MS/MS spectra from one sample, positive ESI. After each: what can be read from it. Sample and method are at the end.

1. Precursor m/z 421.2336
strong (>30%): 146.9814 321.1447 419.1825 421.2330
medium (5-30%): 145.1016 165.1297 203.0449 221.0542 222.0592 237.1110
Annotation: Peaks explained: 321.1447 C12H27NaO6P+, 146.9814 C2H5NaO4P+. Ion C18H39NaO7P+, likely [M+Na]+ of C18H39O7P; structure open. Likely class: Organic phosphoric acids and derivatives. (p = 0.94). Retention 401 s.
Chance of each structure for C18H39O7P [M+Na]+: Tri(butoxyethyl)phosphate, CCCCOCCOP(=O)(OCCOCCCC)OCCOCCCC, p=0.16; none of these, p=0.84

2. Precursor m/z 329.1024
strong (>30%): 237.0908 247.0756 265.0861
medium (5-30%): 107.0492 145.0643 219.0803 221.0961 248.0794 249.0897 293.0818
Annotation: Assigned ions: 265.0861 C17H13O3+, 247.0756 C17H11O2+, 237.0908 C16H13O2+, 219.0803 C16H11O+. Ion C18H17O6+, likely [M+H]+ of C18H16O6; structure open. (p = 0.91). Retention 214 s.

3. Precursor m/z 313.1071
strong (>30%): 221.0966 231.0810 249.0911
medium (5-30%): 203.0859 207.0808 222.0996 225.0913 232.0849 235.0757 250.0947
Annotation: Peaks explained: 249.0911 C17H13O2+, 231.0810 C17H11O+. Ion C18H17O5+, likely [M+H]+ of C18H16O5; structure open. (p = 0.97). Retention 220 s.

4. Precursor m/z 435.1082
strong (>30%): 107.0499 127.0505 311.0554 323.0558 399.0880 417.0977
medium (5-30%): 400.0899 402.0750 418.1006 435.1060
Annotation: Assigned ions: 417.0977 C24H17O7+, 399.0880 C24H15O6+, 323.0558 C18H11O6+, 107.0499 C7H7O+. Ion C24H19O8+, likely [M+H]+ of C24H18O8; structure open. (p = 0.92). Retention 246 s.

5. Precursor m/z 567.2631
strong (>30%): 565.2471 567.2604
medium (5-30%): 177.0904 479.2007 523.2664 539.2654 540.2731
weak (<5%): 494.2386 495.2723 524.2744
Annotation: No annotation. Retention 416 s.

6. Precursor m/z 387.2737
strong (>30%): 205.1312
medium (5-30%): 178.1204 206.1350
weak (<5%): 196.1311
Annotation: Main product ions: 205.1312 C10H18N2NaO+, 178.1204 C9H17NNaO+. Ion formula C20H36N4NaO2+; adduct and structure open. (p = 0.98). Retention 222 s.

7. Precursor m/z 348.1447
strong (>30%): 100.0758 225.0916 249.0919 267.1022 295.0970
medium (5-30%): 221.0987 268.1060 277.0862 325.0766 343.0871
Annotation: Fragments: 295.0970 C18H15O4+, 267.1022 C17H15O3+, 225.0916 C15H13O2+. Ion formula C18H22NO6+; adduct and structure open. (p = 1.00). Retention 226 s.

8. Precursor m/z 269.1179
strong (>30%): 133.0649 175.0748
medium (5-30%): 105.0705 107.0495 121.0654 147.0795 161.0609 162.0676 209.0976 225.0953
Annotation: Fragment formulas: 175.0748 C11H11O2+, 133.0649 C9H9O+, 107.0495 C7H7O+. Ion formula C17H17O3+; adduct and structure open. (p = 1.00). Retention 264 s.
Chance of each structure for C17H18O4 [M+H-H2O]+: Diphenolic acid, CC(CCC(=O)O)(c1ccc(O)cc1)c1ccc(O)cc1, p=0.30; none of these, p=0.70

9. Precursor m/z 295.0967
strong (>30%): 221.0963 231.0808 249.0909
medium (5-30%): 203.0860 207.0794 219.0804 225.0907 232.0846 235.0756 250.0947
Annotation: Assigned ions: 249.0909 C17H13O2+, 235.0756 C16H11O2+, 231.0808 C17H11O+, 225.0907 C15H13O2+, 221.0963 C16H13O+, 203.0860 C16H11+. Ion formula C18H15O4+; adduct and structure open. (p = 1.00). Retention 220 s.

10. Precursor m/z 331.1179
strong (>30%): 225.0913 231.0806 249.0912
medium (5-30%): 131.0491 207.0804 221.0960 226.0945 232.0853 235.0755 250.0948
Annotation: Ion C18H19O6+, likely [M+H]+ of C18H18O6; structure open. (p = 0.96). Retention 220 s.

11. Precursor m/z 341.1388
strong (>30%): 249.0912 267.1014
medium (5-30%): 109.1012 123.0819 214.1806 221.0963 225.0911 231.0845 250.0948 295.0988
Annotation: Assigned ions: 267.1014 C17H15O3+, 249.0912 C17H13O2+, 221.0963 C16H13O+. Ion formula C20H21O5+; adduct and structure open. (p = 0.90). Retention 274 s.
Chance of each structure for C20H20O5 [M+H]+: 3-[6-(3-ethoxy-3-oxopropyl)dibenzofuran-4-yl]propanoic acid, CCOC(=O)CCc1cccc2c1oc1c(CCC(=O)O)cccc12, p=0.14; CCOC1(C)c2ccc3c(c2CCC1O)C(=O)C(=O)c1c(C)coc1-3, p=0.11; COC(=O)C1(C(=O)OC)Cc2cc(C)c(O)c(-c3ccccc3)c2C1, p=0.03; none of these, p=0.72

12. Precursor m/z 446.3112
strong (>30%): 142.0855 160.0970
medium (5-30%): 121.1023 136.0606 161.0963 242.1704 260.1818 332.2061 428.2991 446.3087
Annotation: Ion formula C23H44NO7+; adduct and structure open. This ion alone may not settle the call. (p = 0.92). Retention 260 s.

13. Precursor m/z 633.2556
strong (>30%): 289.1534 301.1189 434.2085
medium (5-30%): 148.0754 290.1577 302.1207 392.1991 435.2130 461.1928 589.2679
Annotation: Fragment formulas: 434.2085 C25H28N3O4+, 301.1189 C16H17N2O4+. Ion C33H37N4O9+, likely [M+H]+ of C33H36N4O9; structure open. Likely class: Tetrapyrroles and derivatives. (p = 0.93). Retention 268 s.

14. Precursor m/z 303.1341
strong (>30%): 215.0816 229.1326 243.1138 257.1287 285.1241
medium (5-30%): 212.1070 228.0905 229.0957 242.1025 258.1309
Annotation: Assigned ions: 257.1287 C15H17N2O2+, 243.1138 C14H15N2O2+, 215.0816 C12H11N2O2+. Ion C16H19N2O4+, likely [M+H]+ of C16H18N2O4; structure open. (p = 0.91). Retention 238 s.
Chance of each structure for C16H18N2O4 [M+H]+: C=CC1=C(C)C(=O)NC1=CC1=C(C)C(CCC(=O)O)C(=O)N1, p=0.14; C=CC1=C(C)C(=CC2=C(C)C(CCC(=O)O)C(=O)N2)NC1=O, p=0.13; none of these, p=0.73

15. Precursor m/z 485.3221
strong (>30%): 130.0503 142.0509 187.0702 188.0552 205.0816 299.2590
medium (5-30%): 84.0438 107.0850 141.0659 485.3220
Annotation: Main product ions: 205.0816 C7H13N2O5+, 142.0509 C6H8NO3+. Ion C25H45N2O7+, likely [M+H]+ of C25H44N2O7; structure open. Likely class: Carboxylic acids and derivatives. (p = 0.95). Retention 364 s.

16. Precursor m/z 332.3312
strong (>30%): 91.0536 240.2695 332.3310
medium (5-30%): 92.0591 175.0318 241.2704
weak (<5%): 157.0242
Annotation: Fragments: 240.2695 C16H34N+, 91.0536 C7H7+. Benzyl-dimethyl-tetradecylammonium, CCCCCCCCCCCCCC[N+](C)(C)Cc1ccccc1 or a close isomer (C23H42N, [M]+). (p = 0.97). Retention 423 s.
Chance of each structure for C23H42N [M]+: Benzyl-dimethyl-tetradecylammonium, CCCCCCCCCCCCCC[N+](C)(C)Cc1ccccc1, p=0.97; none of these, p=0.03

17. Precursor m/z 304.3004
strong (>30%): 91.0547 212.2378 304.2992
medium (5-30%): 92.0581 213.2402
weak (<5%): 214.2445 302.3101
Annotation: Assigned ions: 212.2378 C14H30N+, 91.0547 C7H7+. Benzododecinium, CCCCCCCCCCCC[N+](C)(C)Cc1ccccc1 or a close isomer (C21H38N, [M]+). (p = 0.96). Retention 380 s.
Chance of each structure for C21H38N [M]+: Benzododecinium, CCCCCCCCCCCC[N+](C)(C)Cc1ccccc1, p=0.96; none of these, p=0.04

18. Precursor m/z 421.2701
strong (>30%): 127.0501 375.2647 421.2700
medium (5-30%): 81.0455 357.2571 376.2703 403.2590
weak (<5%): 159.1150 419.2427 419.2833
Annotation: Main product ions: 375.2647 C22H35N2O3+, 127.0501 C5H7N2O2+. Ion formula C23H37N2O5+; adduct and structure open. (p = 0.93). Retention 280 s.

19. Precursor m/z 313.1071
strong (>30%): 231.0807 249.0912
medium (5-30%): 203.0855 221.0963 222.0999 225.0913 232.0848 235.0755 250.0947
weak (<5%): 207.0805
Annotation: Assigned ions: 249.0912 C17H13O2+, 235.0755 C16H11O2+, 231.0807 C17H11O+, 225.0913 C15H13O2+, 221.0963 C16H13O+, 203.0855 C16H11+. Ion C18H17O5+, likely [M+H]+ of C18H16O5; structure open. (p = 0.97). Retention 218 s.

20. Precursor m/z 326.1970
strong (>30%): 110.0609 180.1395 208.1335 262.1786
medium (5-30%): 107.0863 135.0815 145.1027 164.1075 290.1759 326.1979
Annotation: Fragments: 208.1335 C12H18NO2+, 180.1395 C11H18NO+, 110.0609 C6H8NO+. Ion formula C17H28NO5+; adduct and structure open. (p = 0.99). Retention 230 s.

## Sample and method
Sample origin: Rhinoceros unicornis
Mass spectrometer: maXis
Study design: Fecal extracts from rhinoceros were analysed by LC-MS/MS before and after fecal microbiota transplant (FMT).
This injection: method: maXis C18 UHPLC positive; material: feces; extract: methanol
Dataset: SD Zoo - Rhino FMT - Maxis
Keywords: Rhino, fecal
